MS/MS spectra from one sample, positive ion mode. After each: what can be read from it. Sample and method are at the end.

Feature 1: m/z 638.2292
85.030/7 110.060/21(C6H8NO+) 127.038/9(C6H7O3+) 145.051/22 152.070/100(C8H10NO2+) 153.074/9 163.058/12 325.117/4
ID: Composition C26H40NO17+; not identified further. (p = 0.99). tR 69 s.

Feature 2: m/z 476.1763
110.060/46(C6H8NO+) 111.063/4 127.040/3 145.051/5 152.070/100(C8H10NO2+) 153.074/11 345.135/3
ID: Composition C20H30NO12+; not identified further. (p = 0.98). tR 81 s.

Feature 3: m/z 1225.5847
147.065/8(C6H11O4+) 253.194/5(C19H25+) 271.206/17(C19H27O+) 309.118/6(C12H21O9+) 395.295/5(C27H39O2+) 413.305/45(C27H41O3+) 414.309/12 431.316/100(C27H43O4+) 432.319/26 593.368/9
ID: Level 2: C57H92O28 | [M+H]+ | CC1OC(OC2C(CO)OC(OC3CCC4(C)C(=CCC5C4CCC4(C)C5CC5OC6(CCC(C)(COC7OC(CO)C(O)C(O)C7O)O6)C(C)C54)C3)C(OC3OC(CO)C(O)C(OC4OC(CO)C(O)C(O)C4O)C3O)C2O)C(O)C(O)C1O Stereochemistry is not determined. (Lipids and lipid-like molecules / Steroids and steroid derivatives). tR 295 s.

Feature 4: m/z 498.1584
174.052/4(C8H9NNaO2+) 203.052/1(C6H12NaO6+) 259.078/2(C9H16NaO7+) 336.106/3 347.095/19(C12H20NaO10+) 348.096/3 498.158/100(C20H29NNaO12+ (precursor))
ID: Ion C20H29NNaO12+, likely [M+Na]+ of C20H29NO12; structure open. (p = 0.97). tR 80 s.
Ranked candidates for C20H29NO12 [M+Na]+: NC(=O)C(OC1OC(COC2OC(CO)C(O)C(O)C2O)C(O)C(O)C1O)c1ccccc1: 11%; other: 89%

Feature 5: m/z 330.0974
89.038/2 117.033/22(C8H5O+) 145.028/84(C9H5O2+) 146.031/8 149.058/18 177.054/100(C10H9O3+) 178.057/8
ID: Composition C17H16NO6+; not identified further. Class: Cinnamic acids and derivatives. (p = 1.00). tR 271 s.

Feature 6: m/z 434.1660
85.029/22(C4H5O2+) 97.029/12(C5H5O2+) 110.060/100(C6H8NO+) 127.038/22(C6H7O3+) 134.059/15 145.049/21(C6H9O4+) 152.070/22(C8H10NO2+) 236.090/9 254.103/18(C12H16NO5+) 272.113/13(C12H18NO6+)
ID: Ion C18H28NO11+, likely [M+H]+ of C18H27NO11; structure open. (p = 0.99). tR 23 s.

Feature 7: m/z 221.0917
103.053/7(C8H7+) 130.065/100(C9H8N+) 132.044/68(C8H6NO+) 133.048/9 148.076/5(C9H10NO+) 157.075/35(C10H9N2+) 158.061/30(C10H8NO+) 175.084/7
ID: Ion C11H13N2O3+, likely [M+H]+ of C11H12N2O3; structure open. Class: Indoles and derivatives. (p = 0.98). tR 26 s.
Ranked candidates for C11H12N2O3 [M+H]+: Oxindolylalanine, NC(CC1C(=O)Nc2ccccc21)C(=O)O: 39%; 2-amino-3-(3-hydroxyindol-3-yl)propanoic acid, NC(CC1(O)C=Nc2ccccc21)C(=O)O: 5%; 2-(3-amino-2-oxo-3,4-dihydro-1H-quinolin-4-yl)acetic acid, NC1C(=O)Nc2ccccc2C1CC(=O)O: 4%; NC1CC2(O)C(O)c3ccccc3N2C1=O (in silico): 3%; other: 49%

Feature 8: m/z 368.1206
136.062/25(C5H6N5+) 148.060/7(C5H10NO4+) 162.076/44 188.058/32(C10H8N2O2+•) 189.068/7 192.050/29(C6H10NO6+) 206.067/17(C8H8N5O2+) 234.062/28(C9H8N5O3+) 252.072/100(C9H10N5O4+) 253.078/12(C6H13N4O7+)
ID: Ion C14H18N5O7+, likely [M+H]+ of C14H17N5O7; structure open. Class: Purine nucleosides. (p = 0.97). tR 53 s.
Ranked candidates for C14H17N5O7 [M+H]+: O=C(O)CC(Nc1ncnc2c1ncn2C1CC(O)C(CO)O1)C(=O)O (in silico): 21%; other: 79%

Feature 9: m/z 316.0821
89.039/4(C7H5+) 117.034/12(C8H5O+) 135.044/33(C8H7O2+) 145.027/19 163.039/100(C9H7O3+) 164.043/7
ID: Composition C16H14NO6+; not identified further. Class: Cinnamic acids and derivatives. (p = 1.00). tR 249 s.

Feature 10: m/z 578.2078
103.039/37(C4H7O3+) 110.060/24(C6H8NO+) 127.039/100(C6H7O3+) 145.046/52 152.070/30(C8H10NO2+) 200.071/33(C12H10NO2+) 218.082/21(C12H12NO3+) 271.082/15(C12H15O7+) 398.147/21 416.155/22(C18H26NO10+)
ID: Ion C24H36NO15+, likely [M+H]+ of C24H35NO15; structure open. Class: Saccharolipids. (p = 0.90). tR 92 s.

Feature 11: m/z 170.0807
79.055/2(C6H7+) 106.065/6(C7H8N+) 123.067/2 124.075/10(C7H10NO+) 134.060/100(C8H8NO+) 135.063/6 152.070/19(C8H10NO2+)
ID: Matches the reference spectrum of pyridoxine. Formula C8H11NO3, ion [M+H]+, structure c1(CO)cnc(C)c(O)c1CO. Belongs to Organoheterocyclic compounds / Pyridines and derivatives. tR 20 s.

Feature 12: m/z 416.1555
99.044/31(C5H7O2+) 103.039/31(C4H7O3+) 109.029/23(C6H5O2+) 110.060/75(C6H8NO+) 127.039/100(C6H7O3+) 134.061/23(C8H8NO+) 145.049/26(C6H9O4+) 152.071/26(C8H10NO2+) 200.070/31(C12H10NO2+) 218.081/19(C12H12NO3+)
ID: Composition C18H26NO10+; not identified further. Class: Saccharolipids. (p = 1.00). tR 100 s.

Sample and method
Source given for the study: food metagenome
MS platform: maXis
Study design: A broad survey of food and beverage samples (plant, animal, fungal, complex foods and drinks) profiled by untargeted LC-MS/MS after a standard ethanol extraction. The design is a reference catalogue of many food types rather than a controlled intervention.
Sample metadata: food category: food_source_plant; material: Oatmeal_with_maple_flavor_cooked; method: C18 reverse phase UHPLC, ESI positive, Bruker maXis impact HD; extract: ethanol-water (19:1); setting: solid material, frozen
Project: GFOP - Food - Beverage - Data set 1
